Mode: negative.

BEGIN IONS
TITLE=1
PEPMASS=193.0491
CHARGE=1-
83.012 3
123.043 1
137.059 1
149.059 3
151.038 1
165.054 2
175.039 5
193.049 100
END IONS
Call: Ion formula probably C10H9O4-. Retention time: 169 s. Energy setting: 30.
Peak formulas, by exact mass: 193.049 precursor; 175.039 C10H7O3-; 165.054 C9H9O3-; 151.038 C8H7O3-; 149.059 C9H9O2-; 137.059 C8H9O2-; 123.043 C7H7O2-; 83.012 C4H3O2-

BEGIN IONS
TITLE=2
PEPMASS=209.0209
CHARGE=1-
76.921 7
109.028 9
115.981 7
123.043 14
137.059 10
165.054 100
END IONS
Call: Unassigned. Retention time: 174 s. Energy setting: 30.

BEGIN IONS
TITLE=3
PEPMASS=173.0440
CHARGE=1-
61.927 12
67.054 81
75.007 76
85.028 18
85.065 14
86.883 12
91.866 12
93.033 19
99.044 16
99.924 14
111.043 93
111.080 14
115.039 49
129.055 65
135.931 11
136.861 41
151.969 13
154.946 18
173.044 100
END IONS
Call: Ion formula probably C7H9O5-. Retention time: 174 s. Energy setting: 30.
Peak formulas, by exact mass: 173.044 precursor; 129.055 C6H9O3-; 115.039 C5H7O3-; 111.043 C6H7O2-; 99.044 C5H7O2-; 93.033 C6H5O-; 85.065 C5H9O-; 85.028 C4H5O2-; 75.007 C2H3O3-; 67.054 C5H7-

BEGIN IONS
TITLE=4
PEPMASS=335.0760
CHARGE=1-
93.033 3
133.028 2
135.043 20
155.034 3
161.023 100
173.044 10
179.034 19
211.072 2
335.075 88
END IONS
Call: Ion formula probably C16H15O8-. Likely class: Cinnamic acids and derivatives. Retention time: 168 s. Energy setting: 30.
Peak formulas, by exact mass: 335.075 precursor; 179.034 C9H7O4-; 173.044 C7H9O5-; 161.023 C9H5O3-; 135.043 C8H7O2-

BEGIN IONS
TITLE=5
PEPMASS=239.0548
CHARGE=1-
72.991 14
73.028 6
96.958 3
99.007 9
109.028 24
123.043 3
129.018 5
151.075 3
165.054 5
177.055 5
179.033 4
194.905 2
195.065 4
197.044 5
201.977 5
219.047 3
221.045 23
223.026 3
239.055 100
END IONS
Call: Ion formula C11H11O6-; adduct and structure open. Retention time: 170 s. Energy setting: 30.
Peak formulas, by exact mass: 239.055 precursor; 221.045 C11H9O5-; 197.044 C9H9O5-; 195.065 C10H11O4-; 179.033 C9H7O4-; 177.055 C10H9O3-; 165.054 C9H9O3-; 151.075 C9H11O2-; 129.018 C5H5O4-; 123.043 C7H7O2-; 109.028 C6H5O2-; 99.007 C4H3O3-; 73.028 C3H5O2-; 72.991 C2HO3-

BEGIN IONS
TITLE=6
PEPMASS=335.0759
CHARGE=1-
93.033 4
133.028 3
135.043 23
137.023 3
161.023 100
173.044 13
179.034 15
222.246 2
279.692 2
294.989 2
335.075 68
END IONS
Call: Ion formula probably C16H15O8-. Likely class: Cinnamic acids and derivatives. Retention time: 172 s. Energy setting: 30.
Peak formulas, by exact mass: 335.075 precursor; 179.034 C9H7O4-; 173.044 C7H9O5-; 161.023 C9H5O3-; 135.043 C8H7O2-

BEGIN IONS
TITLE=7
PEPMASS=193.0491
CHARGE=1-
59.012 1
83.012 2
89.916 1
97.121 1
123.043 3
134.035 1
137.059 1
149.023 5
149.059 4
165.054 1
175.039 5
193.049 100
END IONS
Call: Ion formula probably C10H9O4-. Retention time: 172 s. Energy setting: 30.
Peak formulas, by exact mass: 193.049 precursor; 175.039 C10H7O3-; 165.054 C9H9O3-; 149.059 C9H9O2-; 149.023 C8H5O3-; 137.059 C8H9O2-; 123.043 C7H7O2-; 83.012 C4H3O2-; 59.012 C2H3O2-

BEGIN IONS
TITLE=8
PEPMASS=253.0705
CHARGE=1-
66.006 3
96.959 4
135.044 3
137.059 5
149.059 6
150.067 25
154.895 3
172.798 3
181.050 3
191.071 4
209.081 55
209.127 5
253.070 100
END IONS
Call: Ion formula C12H13O6-; adduct and structure open. Retention time: 171 s. Energy setting: 30.
Peak formulas, by exact mass: 253.070 precursor; 209.081 C11H13O4-; 191.071 C11H11O3-; 181.050 C9H9O4-; 149.059 C9H9O2-; 137.059 C8H9O2-; 135.044 C8H7O2-

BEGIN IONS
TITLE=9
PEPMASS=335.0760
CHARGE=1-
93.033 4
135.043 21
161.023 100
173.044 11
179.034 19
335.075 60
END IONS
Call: Ion formula probably C16H15O8-. Likely class: Cinnamic acids and derivatives. Retention time: 176 s. Energy setting: 30.
Peak formulas, by exact mass: 335.075 precursor; 179.034 C9H7O4-; 173.044 C7H9O5-; 161.023 C9H5O3-; 135.043 C8H7O2-; 93.033 C6H5O-

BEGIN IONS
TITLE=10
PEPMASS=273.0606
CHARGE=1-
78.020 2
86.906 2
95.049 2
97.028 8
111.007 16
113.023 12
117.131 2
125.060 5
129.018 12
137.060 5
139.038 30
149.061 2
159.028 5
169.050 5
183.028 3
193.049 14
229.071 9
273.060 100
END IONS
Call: Ion formula C11H13O8-; adduct and structure open. Retention time: 171 s. Energy setting: 30.
Peak formulas, by exact mass: 273.060 precursor; 229.071 C10H13O6-; 193.049 C10H9O4-; 183.028 C8H7O5-; 169.050 C8H9O4-; 159.028 C6H7O5-; 139.038 C7H7O3-; 137.060 C8H9O2-; 129.018 C5H5O4-; 125.060 C7H9O2-; 113.023 C5H5O3-; 111.007 C5H3O3-; 97.028 C5H5O2-; 95.049 C6H7O-

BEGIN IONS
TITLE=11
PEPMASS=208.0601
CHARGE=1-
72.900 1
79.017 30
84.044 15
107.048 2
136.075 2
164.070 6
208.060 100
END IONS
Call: Ion formula probably C10H10NO4-. Retention time: 175 s. Energy setting: 30.
Peak formulas, by exact mass: 208.060 precursor; 164.070 C9H10NO2-; 136.075 C8H10NO-; 107.048 C7H7O-; 84.044 C4H6NO-; 79.017 C5H3O-
Chance of each structure for C10H11NO4 [M-H]-: CN1CC23C=CC(O2)C(C(=O)O)C3C1=O (12%); 1-(furan-2-ylmethyl)-5-oxopyrrolidine-2-carboxylic acid, O=C(O)C1CCC(=O)N1Cc1ccco1 (8%); something else (80%)

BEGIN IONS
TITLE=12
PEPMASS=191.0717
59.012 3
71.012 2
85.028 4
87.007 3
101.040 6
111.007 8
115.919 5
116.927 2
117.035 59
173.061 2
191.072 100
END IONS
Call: No annotation. Retention time: 174 s. Energy setting: 30.

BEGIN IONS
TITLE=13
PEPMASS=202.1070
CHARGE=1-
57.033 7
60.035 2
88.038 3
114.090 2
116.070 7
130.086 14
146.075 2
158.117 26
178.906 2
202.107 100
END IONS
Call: Likely formula C9H17NO4 ([M-H]-, ion C9H16NO4-). Likely class: Carboxylic acids and derivatives. Retention time: 169 s. Energy setting: 30.
Peak formulas, by exact mass: 202.107 precursor; 158.117 C8H16NO2-; 130.086 C6H12NO2-; 116.070 C5H10NO2-; 114.090 C6H12NO-; 88.038 C3H6NO2-; 57.033 C3H5O-

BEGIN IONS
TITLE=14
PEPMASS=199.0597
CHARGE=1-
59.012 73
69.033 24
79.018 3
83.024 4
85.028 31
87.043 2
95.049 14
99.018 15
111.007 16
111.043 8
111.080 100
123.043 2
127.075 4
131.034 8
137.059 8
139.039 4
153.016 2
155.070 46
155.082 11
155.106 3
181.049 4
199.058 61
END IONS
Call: Ion formula probably C9H11O5-. Retention time: 175 s. Energy setting: 30.
Peak formulas, by exact mass: 199.058 precursor; 155.070 C8H11O3-; 139.039 C7H7O3-; 137.059 C8H9O2-; 131.034 C5H7O4-; 127.075 C7H11O2-; 111.080 C7H11O-; 111.043 C6H7O2-; 111.007 C5H3O3-; 95.049 C6H7O-; 85.028 C4H5O2-; 69.033 C4H5O-; 59.012 C2H3O2-

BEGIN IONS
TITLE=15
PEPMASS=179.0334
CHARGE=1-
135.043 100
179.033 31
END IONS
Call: Likely formula C9H8O4 ([M-H]-, ion C9H7O4-). Retention time: 172 s. Energy setting: 30.
Peak formulas, by exact mass: 179.033 precursor; 135.043 C8H7O2-
Chance of each structure for C9H8O4 [M-H]-: Caffeic acid, O=C(O)C=Cc1ccc(O)c(O)c1 (34%); 2,3-Dihydroxycinnamic acid, O=C(O)C=Cc1cccc(O)c1O (4%); something else (62%)

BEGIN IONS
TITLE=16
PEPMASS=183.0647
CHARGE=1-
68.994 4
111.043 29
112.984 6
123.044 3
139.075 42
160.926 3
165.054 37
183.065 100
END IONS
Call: Ion formula C9H11O4-; adduct and structure open. Retention time: 169 s. Energy setting: 30.
Peak formulas, by exact mass: 183.065 precursor; 165.054 C9H9O3-; 139.075 C8H11O2-; 123.044 C7H7O2-; 111.043 C6H7O2-

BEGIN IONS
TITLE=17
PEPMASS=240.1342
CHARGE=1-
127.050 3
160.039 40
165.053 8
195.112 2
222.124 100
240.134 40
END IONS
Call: Ion formula C11H18N3O3-; adduct and structure open. Retention time: 168 s. Energy setting: 30.
Peak formulas, by exact mass: 240.134 precursor; 222.124 C11H16N3O2-

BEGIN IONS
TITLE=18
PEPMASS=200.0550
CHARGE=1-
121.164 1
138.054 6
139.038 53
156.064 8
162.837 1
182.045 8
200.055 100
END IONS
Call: Likely formula C8H11NO5 ([M-H]-, ion C8H10NO5-). Retention time: 170 s. Energy setting: 30.
Peak formulas, by exact mass: 200.055 precursor; 182.045 C8H8NO4-; 156.064 C7H10NO3-; 139.038 C7H7O3-; 138.054 C7H8NO2-

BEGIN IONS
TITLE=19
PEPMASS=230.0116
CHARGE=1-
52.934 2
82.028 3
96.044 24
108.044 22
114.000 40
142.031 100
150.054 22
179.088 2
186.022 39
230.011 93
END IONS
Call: Likely formula C8H9NO5S ([M-H]-, ion C8H8NO5S-). Retention time: 173 s. Energy setting: 30.
Peak formulas, by exact mass: 230.011 precursor; 186.022 C7H8NO3S-; 150.054 C8H8NO2-; 142.031 C6H8NOS-; 114.000 C4H4NOS-; 108.044 C6H6NO-; 96.044 C5H6NO-
Chance of each structure for C8H9NO5S [M-H]-: Paracetamol sulfate, CC(=O)Nc1ccc(OS(=O)(=O)O)cc1 (30%); O=C(O)C1CSC2(C(=O)O)CCC(=O)N12 (4%); something else (66%)

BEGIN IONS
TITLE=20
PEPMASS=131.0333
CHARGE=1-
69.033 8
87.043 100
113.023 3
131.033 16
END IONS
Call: Ion formula C5H7O4-; adduct and structure open. Retention time: 173 s. Energy setting: 30.
Peak formulas, by exact mass: 131.033 precursor; 87.043 C4H7O2-; 69.033 C4H5O-

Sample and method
Species: Homo sapiens
Instrument: Thermo Q Exactive Plus Orbitrap
Preparation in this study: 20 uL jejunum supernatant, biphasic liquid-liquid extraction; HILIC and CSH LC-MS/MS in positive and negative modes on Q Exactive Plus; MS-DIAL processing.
Time: time point 13
Material: jejunum lumen supernatant
Method: HILIC, negative mode
Sample: factor: Time point 13
Data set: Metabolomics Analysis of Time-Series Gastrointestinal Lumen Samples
